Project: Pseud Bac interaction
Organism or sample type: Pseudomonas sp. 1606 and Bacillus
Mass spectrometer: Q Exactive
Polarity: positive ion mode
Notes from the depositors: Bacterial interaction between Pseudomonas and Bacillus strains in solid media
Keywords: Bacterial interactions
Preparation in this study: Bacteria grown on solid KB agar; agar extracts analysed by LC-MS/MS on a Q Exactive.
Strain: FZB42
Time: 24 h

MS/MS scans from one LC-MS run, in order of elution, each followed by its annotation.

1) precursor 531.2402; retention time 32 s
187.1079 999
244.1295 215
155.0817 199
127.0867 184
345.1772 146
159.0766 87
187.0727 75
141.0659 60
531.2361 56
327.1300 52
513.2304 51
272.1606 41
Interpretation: Main product ions: 345.1772 C14H25N4O6+, 244.1295 C10H18N3O4+, 187.1079 C8H15N2O3+, 159.0766 C6H11N2O3+, 155.0817 C7H11N2O2+, 127.0867 C6H11N2O+. Likely formula C21H34N6O10 ([M+H]+, ion C21H35N6O10+). Likely class: Polypeptides. (p = 0.98)

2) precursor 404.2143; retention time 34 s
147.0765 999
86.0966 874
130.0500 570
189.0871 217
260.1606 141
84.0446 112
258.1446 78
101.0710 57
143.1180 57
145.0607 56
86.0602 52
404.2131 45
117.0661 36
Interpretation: Assigned ions: 189.0871 C7H13N2O4+, 147.0765 C5H11N2O3+, 130.0500 C5H8NO3+, 86.0966 C5H12N+. Likely formula C16H29N5O7 ([M+H]+, ion C16H30N5O7+). Likely class: Polypeptides. (p = 1.00).
Ranked candidates for C16H29N5O7 [M+H]+: CC(C)CC(NC(=O)CNC(=O)C(N)CO)C(=O)NC(CCC(N)=O)C(=O)O (in silico) 0.16; none of these 0.84

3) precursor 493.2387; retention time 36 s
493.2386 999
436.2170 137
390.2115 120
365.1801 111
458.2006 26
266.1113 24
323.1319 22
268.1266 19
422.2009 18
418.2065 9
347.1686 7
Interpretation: Peaks explained: 436.2170 C18H31N5NaO6+, 390.2115 C17H29N5NaO4+. Likely formula C20H34N6O7 ([M+Na]+, ion C20H34N6NaO7+). Likely class: Polypeptides. (p = 0.92)
